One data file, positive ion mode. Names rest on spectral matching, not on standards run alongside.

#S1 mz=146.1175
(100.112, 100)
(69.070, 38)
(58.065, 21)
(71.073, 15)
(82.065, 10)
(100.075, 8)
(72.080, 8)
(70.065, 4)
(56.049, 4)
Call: C7H15NO2, seen as [M+H]+. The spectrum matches N-Methylisoleucine, CCC(C)C(NC)C(=O)O (MSI level 2). No standard was run, so an isomer is possible. RT 1.3 min.
Peak assignments: 56.049 = C3H6N+ loss of C4H10O2 | 58.065 = C3H8N+ loss of C4H8O2 | 69.070 = C5H9+ loss of C2H7NO2 | 70.065 = C4H8N+ loss of C3H8O2 | 72.080 = C4H10N+ loss of C3H6O2 | 100.112 = C6H14N+ loss of CH2O2

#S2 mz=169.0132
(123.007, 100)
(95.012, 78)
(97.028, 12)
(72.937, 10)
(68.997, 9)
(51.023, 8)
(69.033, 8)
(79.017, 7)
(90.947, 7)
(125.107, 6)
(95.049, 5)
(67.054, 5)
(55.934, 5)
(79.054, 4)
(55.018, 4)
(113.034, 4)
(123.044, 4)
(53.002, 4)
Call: Ion formula C7H5O5+; adduct and structure open. (p = 1.00). RT 1.0 min.
Peak assignments: 51.023 = C4H3+ | 55.018 = C3H3O+ | 68.997 = C3HO2+ | 69.033 = C4H5O+ loss of C3O4 | 79.017 = C5H3O+ loss of C2H2O4 | 95.012 = C5H3O2+ loss of C2H2O3 | 97.028 = C5H5O2+ loss of C2O3

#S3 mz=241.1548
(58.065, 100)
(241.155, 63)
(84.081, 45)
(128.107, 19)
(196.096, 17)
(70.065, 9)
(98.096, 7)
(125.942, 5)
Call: Ion formula C12H21N2O3+; adduct and structure open. (p = 1.00). RT 1.2 min.
Possible structures (probability): N,N-dimethyl-prolyl-proline, C[N+]1(C)CCCC1C(=O)N1CCCC1C(=O)O as [M]+, p=30% | CN(C)CCC=CC(=O)N1CCCC1C(=O)O as [M+H]+ (in silico), p=3% | none of these, p=67%
Peak assignments: 58.065 = C3H8N+ | 70.065 = C4H8N+ | 84.081 = C5H10N+ | 98.096 = C6H12N+ | 128.107 = C7H14NO+ | 196.096 = C10H14NO3+ loss of C2H7N | 241.155 = precursor

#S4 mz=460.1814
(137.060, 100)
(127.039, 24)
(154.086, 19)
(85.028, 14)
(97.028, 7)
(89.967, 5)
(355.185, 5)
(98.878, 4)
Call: Ion formula C20H30NO11+; adduct and structure open. (p = 1.00). RT 2.4 min.
Peak assignments: 85.028 = C4H5O2+ | 97.028 = C5H5O2+ | 127.039 = C6H7O3+ | 137.060 = C8H9O2+ | 154.086 = C8H12NO2+

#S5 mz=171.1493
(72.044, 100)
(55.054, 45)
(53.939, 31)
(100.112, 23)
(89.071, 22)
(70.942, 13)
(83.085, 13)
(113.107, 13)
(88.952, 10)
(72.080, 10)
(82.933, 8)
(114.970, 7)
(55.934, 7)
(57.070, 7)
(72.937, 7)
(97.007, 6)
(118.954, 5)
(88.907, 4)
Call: Ion C9H19N2O+, likely [M+H]+ of C9H18N2O; structure open. (p = 0.98). RT 1.1 min.
Possible structures for C9H18N2O [M+H]+ (probability): 3-Cyclohexyl-1,1-dimethylurea, CN(C)C(=O)NC1CCCCC1, p=37% | none of these, p=63%
Peak assignments: 55.054 = C4H7+ | 57.070 = C4H9+ | 72.044 = C3H6NO+ loss of C6H13N | 72.080 = C4H10N+ loss of C5H9NO | 83.085 = C6H11+ loss of C3H8N2O | 89.071 = C3H9N2O+ loss of C6H10 | 100.112 = C6H14N+ loss of C3H5NO | 113.107 = C6H13N2+ loss of C3H6O

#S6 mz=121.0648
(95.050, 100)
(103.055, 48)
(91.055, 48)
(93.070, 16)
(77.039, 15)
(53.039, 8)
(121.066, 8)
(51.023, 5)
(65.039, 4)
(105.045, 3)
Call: Ion formula C8H9O+; adduct and structure open. (p = 1.00). RT 1.2 min.
Peak assignments: 51.023 = C4H3+ loss of C4H6O | 53.039 = C4H5+ loss of C4H4O | 65.039 = C5H5+ loss of C3H4O | 77.039 = C6H5+ loss of C2H4O | 91.055 = C7H7+ loss of CH2O | 93.070 = C7H9+ loss of CO | 95.050 = C6H7O+ loss of C2H2 | 103.055 = C8H7+ loss of H2O | 121.066 = precursor

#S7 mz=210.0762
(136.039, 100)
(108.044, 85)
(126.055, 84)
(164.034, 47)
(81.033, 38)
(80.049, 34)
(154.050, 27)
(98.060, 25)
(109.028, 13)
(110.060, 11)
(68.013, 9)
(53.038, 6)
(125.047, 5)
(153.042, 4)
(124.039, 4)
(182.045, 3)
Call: Ion formula C10H12NO4+; adduct and structure open. (p = 1.00). RT 1.7 min.
Peak assignments: 53.038 = C4H5+ | 68.013 = C3H2NO+ | 80.049 = C5H6N+ | 81.033 = C5H5O+ | 98.060 = C5H8NO+ | 108.044 = C6H6NO+ | 109.028 = C6H5O2+ | 110.060 = C6H8NO+ | 124.039 = C6H6NO2+ loss of C4H6O2 | 126.055 = C6H8NO2+ loss of C4H4O2 | 136.039 = C7H6NO2+ loss of C3H6O2 | 154.050 = C7H8NO3+ loss of C3H4O | 164.034 = C8H6NO3+ loss of C2H6O

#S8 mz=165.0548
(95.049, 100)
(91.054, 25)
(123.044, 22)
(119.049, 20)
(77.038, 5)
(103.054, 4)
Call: Ion formula C9H9O3+; adduct and structure open. (p = 1.00). RT 1.1 min.
Peak assignments: 77.038 = C6H5+ loss of C3H4O3 | 91.054 = C7H7+ loss of C2H2O3 | 95.049 = C6H7O+ loss of C3H2O2 | 119.049 = C8H7O+ loss of CH2O2 | 123.044 = C7H7O2+ loss of C2H2O

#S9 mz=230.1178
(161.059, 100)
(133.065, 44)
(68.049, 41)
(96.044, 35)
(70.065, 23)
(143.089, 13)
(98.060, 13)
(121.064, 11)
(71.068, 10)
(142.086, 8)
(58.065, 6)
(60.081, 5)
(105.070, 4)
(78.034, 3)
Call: Ion formula C14H16NO2+; adduct and structure open. (p = 0.99). RT 1.3 min.
Peak assignments: 58.065 = C3H8N+ | 60.081 = C3H10N+ | 68.049 = C4H6N+ | 70.065 = C4H8N+ | 96.044 = C5H6NO+ | 98.060 = C5H8NO+ | 105.070 = C8H9+ | 121.064 = C8H9O+ | 133.065 = C9H9O+ loss of C5H7NO | 142.086 = C7H12NO2+ loss of C7H4 | 161.059 = C10H9O2+ loss of C4H7N

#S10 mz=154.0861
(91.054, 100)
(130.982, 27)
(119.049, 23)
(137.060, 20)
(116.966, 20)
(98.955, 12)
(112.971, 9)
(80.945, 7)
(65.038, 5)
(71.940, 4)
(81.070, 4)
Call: Ion formula C8H12NO2+; adduct and structure open. (p = 1.00). RT 1.0 min.
Peak assignments: 65.038 = C5H5+ loss of C3H7NO2 | 81.070 = C6H9+ loss of C2H3NO2 | 91.054 = C7H7+ loss of CH5NO2 | 119.049 = C8H7O+ loss of H2O + NH3 | 137.060 = C8H9O2+ loss of NH3

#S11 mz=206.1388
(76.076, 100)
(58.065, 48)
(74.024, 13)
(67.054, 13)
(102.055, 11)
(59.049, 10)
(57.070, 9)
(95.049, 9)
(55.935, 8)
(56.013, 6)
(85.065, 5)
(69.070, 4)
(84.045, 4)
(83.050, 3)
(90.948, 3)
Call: [M+H]+ of C9H19NO4. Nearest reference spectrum Dexpanthenol, C(CO)CNC(=O)C(O)C(C)(C)CO; the fit is partial, so an isomer is as likely. RT 2.2 min.
Peak assignments: 56.013 = C2H2NO+ | 57.070 = C4H9+ | 58.065 = C3H8N+ | 59.049 = C3H7O+ | 67.054 = C5H7+ | 69.070 = C5H9+ | 74.024 = C2H4NO2+ | 76.076 = C3H10NO+ | 83.050 = C5H7O+ | 84.045 = C4H6NO+ | 85.065 = C5H9O+ | 95.049 = C6H7O+ | 102.055 = C4H8NO2+

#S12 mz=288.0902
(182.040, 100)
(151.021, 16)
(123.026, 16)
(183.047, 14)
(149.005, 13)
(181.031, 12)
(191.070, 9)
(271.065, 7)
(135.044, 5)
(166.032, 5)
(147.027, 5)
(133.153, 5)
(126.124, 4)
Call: Ion formula C12H18NO5S+; adduct and structure open. (p = 0.91). RT 2.6 min.
Peak assignments: 123.026 = C7H7S+ | 135.044 = C8H7O2+ | 147.027 = C9H7S+ | 149.005 = C8H5OS+ | 151.021 = C8H7OS+ | 166.032 = C8H8NOS+ | 181.031 = C9H9O2S+ | 182.040 = C9H10O2S+• | 183.047 = C9H11O2S+ | 191.070 = C11H11O3+ loss of CH7NO2S

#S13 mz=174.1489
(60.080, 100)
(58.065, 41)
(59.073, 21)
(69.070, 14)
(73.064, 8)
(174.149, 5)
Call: Ion formula C9H20NO2+; adduct and structure open. (p = 1.00). RT 1.4 min.
Peak assignments: 58.065 = C3H8N+ | 60.080 = C3H10N+ | 69.070 = C5H9+ | 73.064 = C4H9O+ | 174.149 = precursor

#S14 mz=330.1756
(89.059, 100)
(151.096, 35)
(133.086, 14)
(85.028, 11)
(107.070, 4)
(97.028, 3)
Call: Ion formula C12H28NO9+; adduct and structure open. (p = 0.99). RT 1.3 min.
Peak assignments: 85.028 = C4H5O2+ | 89.059 = C4H9O2+ | 133.086 = C6H13O3+ | 151.096 = C6H15O4+

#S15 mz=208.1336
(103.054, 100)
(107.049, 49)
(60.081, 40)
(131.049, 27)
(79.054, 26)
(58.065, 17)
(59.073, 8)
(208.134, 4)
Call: Phenylalanine betaine, C12H17NO2, [M+H]+, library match (level 2). SMILES C[N+](C)(C)C(Cc1ccccc1)C(=O)[O-]. RT 2.4 min.
Peak assignments: 58.065 = C3H8N+ | 60.081 = C3H10N+ protonated trimethylamine | 79.054 = C6H7+ (*c1ccccc1) | 103.054 = C8H7+ | 107.049 = C7H7O+ | 131.049 = C9H7O+ loss of C3H11NO | 208.134 = precursor

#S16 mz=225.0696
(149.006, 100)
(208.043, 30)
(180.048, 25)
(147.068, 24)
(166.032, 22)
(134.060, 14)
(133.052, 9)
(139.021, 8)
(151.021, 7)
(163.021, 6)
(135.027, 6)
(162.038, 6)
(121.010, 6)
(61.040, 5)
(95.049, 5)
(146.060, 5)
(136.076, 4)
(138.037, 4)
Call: Ion C10H13N2O2S+, likely [M+H]+ of C10H12N2O2S; structure open. (p = 0.92). RT 2.3 min.
Possible structures for C10H12N2O2S [M+H]+ (probability): NCCc1cc(O)c2c(c1)SCC(=O)N2 (in silico), p=6% | NCCc1cc(O)c2c(c1)SC(=O)CN2 (in silico), p=4% | NCCc1ccc(O)c2c1SC(C=O)N2, p=3% | NCCc1ccc(O)c2c1SCC(=O)N2 (in silico), p=3% | none of these, p=84%
Peak assignments: 95.049 = C6H7O+ | 121.010 = C7H5S+ | 134.060 = C8H8NO+ loss of C2H5NOS | 135.027 = C8H7S+ loss of C2H6N2O2 | 136.076 = C8H10NO+ loss of C2H3NOS | 139.021 = C7H7OS+ loss of C3H6N2O | 146.060 = C9H8NO+ loss of CH5NOS | 147.068 = C9H9NO+• | 149.006 = C8H5OS+ loss of C2H8N2O | 151.021 = C8H7OS+ loss of C2H6N2O | 163.021 = C9H7OS+ loss of CH6N2O | 166.032 = C8H8NOS+ loss of C2H5NO | 180.048 = C9H10NOS+ loss of CH3NO | 208.043 = C10H10NO2S+ loss of NH3

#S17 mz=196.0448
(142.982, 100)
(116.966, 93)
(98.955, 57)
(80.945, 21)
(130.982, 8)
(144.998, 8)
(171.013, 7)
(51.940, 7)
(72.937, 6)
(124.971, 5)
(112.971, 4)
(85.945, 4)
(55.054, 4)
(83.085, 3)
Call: Unassigned. RT 1.1 min.

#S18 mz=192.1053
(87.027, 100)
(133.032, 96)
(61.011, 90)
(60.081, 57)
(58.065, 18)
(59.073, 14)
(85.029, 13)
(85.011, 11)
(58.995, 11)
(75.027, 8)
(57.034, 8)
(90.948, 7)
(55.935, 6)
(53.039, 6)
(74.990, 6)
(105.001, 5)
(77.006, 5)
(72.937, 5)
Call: Ion formula C8H18NO2S+; adduct and structure open. (p = 0.99). RT 1.2 min.
Possible structures for C8H18NO2S [M]+ (probability): [(1S)-1-carboxy-3-methylsulfanylpropyl]-trimethylazanium, CSCCC(C(=O)O)[N+](C)(C)C, p=24% | none of these, p=76%
Peak assignments: 53.039 = C4H5+ | 57.034 = C3H5O+ | 58.065 = C3H8N+ | 58.995 = C2H3S+ | 60.081 = C3H10N+ | 61.011 = C2H5S+ | 74.990 = C2H3OS+ | 75.027 = C3H7S+ | 77.006 = C2H5OS+ | 85.011 = C4H5S+ | 85.029 = C4H5O2+ | 87.027 = C4H7S+ | 105.001 = C3H5O2S+ loss of C5H13N | 133.032 = C5H9O2S+ loss of C3H9N

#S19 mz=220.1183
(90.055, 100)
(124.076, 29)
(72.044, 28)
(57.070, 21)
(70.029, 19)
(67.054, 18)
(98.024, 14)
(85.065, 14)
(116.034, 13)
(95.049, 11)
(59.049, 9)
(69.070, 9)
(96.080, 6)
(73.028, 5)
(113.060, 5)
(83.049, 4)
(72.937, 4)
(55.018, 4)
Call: Putatively pantothenic acid (C9H17NO5, [M+H]+): CC(C)(CO)C(O)C(=O)NCCC(=O)O. RT 2.2 min.
Peak assignments: 55.018 = C3H3O+ | 57.070 = C4H9+ | 59.049 = C3H7O+ | 67.054 = C5H7+ | 69.070 = C5H9+ | 70.029 = C3H4NO+ | 72.044 = C3H6NO+ | 73.028 = C3H5O2+ | 83.049 = C5H7O+ | 85.065 = C5H9O+ | 90.055 = C3H8NO2+ | 95.049 = C6H7O+ | 96.080 = C6H10N+ | 98.024 = C4H4NO2+ | 113.060 = C6H9O2+ | 116.034 = C4H6NO3+ (*C(=O)NCCC(=O)O) | 124.076 = C7H10NO+ loss of C2H8O4

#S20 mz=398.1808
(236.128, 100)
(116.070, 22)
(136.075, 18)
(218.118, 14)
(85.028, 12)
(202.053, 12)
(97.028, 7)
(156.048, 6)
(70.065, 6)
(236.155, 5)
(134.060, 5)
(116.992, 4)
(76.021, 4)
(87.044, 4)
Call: Ion formula C19H28NO8+; adduct and structure open. (p = 0.95). RT 1.0 min.
Possible structures for C19H27NO8 [M+H]+ (probability): (beta-glucosyl)-O-mycofactocinol, CC1(C)C(O)=C(O)NC1Cc1ccc(OC2OC(CO)C(O)C(O)C2O)cc1, p=22% | none of these, p=78%
Peak assignments: 70.065 = C4H8N+ | 85.028 = C4H5O2+ | 97.028 = C5H5O2+ | 116.070 = C5H10NO2+ | 134.060 = C8H8NO+ | 136.075 = C8H10NO+ | 218.118 = C13H16NO2+ | 236.128 = C13H18NO3+

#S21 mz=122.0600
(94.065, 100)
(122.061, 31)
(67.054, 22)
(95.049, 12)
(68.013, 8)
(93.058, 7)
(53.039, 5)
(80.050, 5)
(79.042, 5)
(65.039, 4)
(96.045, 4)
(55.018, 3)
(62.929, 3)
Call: Ion formula C7H8NO+; adduct and structure open. (p = 1.00). RT 1.4 min.
Peak assignments: 53.039 = C4H5+ loss of C3H3NO | 65.039 = C5H5+ loss of C2H3NO | 67.054 = C5H7+ loss of C2HNO | 68.013 = C3H2NO+ loss of C4H6 | 80.050 = C5H6N+ loss of C2H2O | 94.065 = C6H8N+ loss of CO | 95.049 = C6H7O+ loss of HCN | 96.045 = C5H6NO+ loss of C2H2 | 122.061 = precursor

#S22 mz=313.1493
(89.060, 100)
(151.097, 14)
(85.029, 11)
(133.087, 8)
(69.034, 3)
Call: Ion C12H25O9+, likely [M+H]+ of C12H24O9; structure open. (p = 0.93). RT 1.3 min.
Possible structures for C12H24O9 [M+H]+ (probability): OCCOCCOCCOC1OC(CO)C(O)C(O)C1O (in silico), p=18% | none of these, p=82%
Peak assignments: 85.029 = C4H5O2+ | 89.060 = C4H9O2+ | 133.087 = C6H13O3+ | 151.097 = C6H15O4+

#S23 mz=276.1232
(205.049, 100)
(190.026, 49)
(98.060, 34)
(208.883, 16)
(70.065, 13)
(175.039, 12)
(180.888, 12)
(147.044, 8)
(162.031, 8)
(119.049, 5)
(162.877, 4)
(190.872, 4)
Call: Ion C15H18NO4+, likely [M+H]+ of C15H17NO4; structure open. (p = 0.98). RT 1.8 min.
Possible structures for C15H17NO4 [M+H]+ (probability): COc1cc2c(cc1C=CC(=O)N1CCCC1)OCO2, p=49% | COc1cc(C=CC(=O)N2CCCC2)cc2c1OCO2, p=5% | none of these, p=46%
Peak assignments: 70.065 = C4H8N+ | 98.060 = C5H8NO+ | 119.049 = C8H7O+ | 147.044 = C9H7O2+ | 175.039 = C10H7O3+ | 190.026 = C10H6O4+• | 205.049 = C11H9O4+ loss of C4H9N

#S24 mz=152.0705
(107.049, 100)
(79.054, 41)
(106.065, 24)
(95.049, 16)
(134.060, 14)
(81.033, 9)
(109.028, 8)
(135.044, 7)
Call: Ion formula C8H10NO2+; adduct and structure open. (p = 1.00). RT 2.1 min.
Possible structures for C8H11NO3 [M+H-H2O]+ (probability): Norepinephrine, NCC(O)c1ccc(O)c(O)c1, p=42% | 2-(2-amino-1-hydroxyethyl)benzene-1,4-diol, NCC(O)c1cc(O)ccc1O, p=3% | none of these, p=55%
Peak assignments: 79.054 = C6H7+ loss of C2H3NO2 | 81.033 = C5H5O+ loss of C3H5NO | 95.049 = C6H7O+ loss of C2H3NO | 106.065 = C7H8N+ loss of CH2O2 | 107.049 = C7H7O+ loss of CH3NO | 109.028 = C6H5O2+ loss of C2H5N | 134.060 = C8H8NO+ loss of H2O | 135.044 = C8H7O2+ loss of NH3

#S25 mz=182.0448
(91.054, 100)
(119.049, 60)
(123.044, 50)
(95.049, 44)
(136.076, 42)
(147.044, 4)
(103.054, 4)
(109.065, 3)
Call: Best ion formula, uncertain: C8H8NO4+. (p = 0.53). RT 1.0 min.
Peak assignments: 91.054 = C7H7+ loss of CHNO4 | 95.049 = C6H7O+ loss of C2HNO3 | 123.044 = C7H7O2+ loss of CHNO2

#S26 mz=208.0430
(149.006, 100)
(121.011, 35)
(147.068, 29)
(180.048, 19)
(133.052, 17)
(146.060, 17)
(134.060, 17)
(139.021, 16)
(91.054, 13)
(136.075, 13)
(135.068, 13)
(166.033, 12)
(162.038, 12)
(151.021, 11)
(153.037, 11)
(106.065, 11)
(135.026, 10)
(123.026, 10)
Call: Ion formula C10H10NO2S+; adduct and structure open. (p = 0.92). RT 2.3 min.
Peak assignments: 91.054 = C7H7+ | 106.065 = C7H8N+ | 121.011 = C7H5S+ loss of C3H5NO2 | 123.026 = C7H7S+ loss of C3H3NO2 | 133.052 = C8H7NO+• | 134.060 = C8H8NO+ loss of C2H2OS | 135.026 = C8H7S+ loss of C2H3NO2 | 135.068 = C8H9NO+• | 136.075 = C8H10NO+ loss of C2OS | 139.021 = C7H7OS+ loss of C3H3NO | 146.060 = C9H8NO+ loss of CH2OS | 147.068 = C9H9NO+• | 149.006 = C8H5OS+ loss of C2H5NO | 151.021 = C8H7OS+ loss of C2H3NO | 153.037 = C8H9OS+ loss of C2HNO | 162.038 = C9H8NS+ loss of CH2O2 | 166.033 = C8H8NOS+ loss of C2H2O | 180.048 = C9H10NOS+ loss of CO

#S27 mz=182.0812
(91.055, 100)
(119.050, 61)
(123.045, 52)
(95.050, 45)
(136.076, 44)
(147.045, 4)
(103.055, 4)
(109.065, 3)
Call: Ion formula C9H12NO3+; adduct and structure open. Another ion of the same compound would help confirm this. (p = 0.98). RT 1.0 min.
Peak assignments: 91.055 = C7H7+ loss of C2H5NO3 | 95.050 = C6H7O+ loss of C3H5NO2 | 119.050 = C8H7O+ loss of CH5NO2 | 123.045 = C7H7O2+ loss of C2H5NO

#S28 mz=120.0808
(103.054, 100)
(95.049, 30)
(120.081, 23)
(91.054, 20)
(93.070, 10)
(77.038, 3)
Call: Ion formula C8H10N+; adduct and structure open. (p = 1.00). RT 1.9 min.
Peak assignments: 91.054 = C7H7+ loss of CH3N | 93.070 = C7H9+ loss of HCN | 103.054 = C8H7+ loss of NH3 | 120.081 = precursor

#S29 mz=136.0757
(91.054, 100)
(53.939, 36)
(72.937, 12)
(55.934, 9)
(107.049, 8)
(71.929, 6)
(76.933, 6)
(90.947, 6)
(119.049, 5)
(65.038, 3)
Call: Ion formula C8H10NO+; adduct and structure open. May be an in-source fragment. (p = 0.99). RT 1.1 min.
Peak assignments: 91.054 = C7H7+ loss of CH3NO | 107.049 = C7H7O+ loss of CH3N | 119.049 = C8H7O+ loss of NH3

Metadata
Source: Piper
Mass spectrometer: Orbitrap ID-X
Preparation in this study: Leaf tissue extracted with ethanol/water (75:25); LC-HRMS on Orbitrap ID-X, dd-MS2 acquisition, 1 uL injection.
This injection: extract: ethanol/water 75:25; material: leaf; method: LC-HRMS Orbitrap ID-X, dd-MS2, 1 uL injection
Dataset: Piper Plants LC-HRMS Screening
Keywords: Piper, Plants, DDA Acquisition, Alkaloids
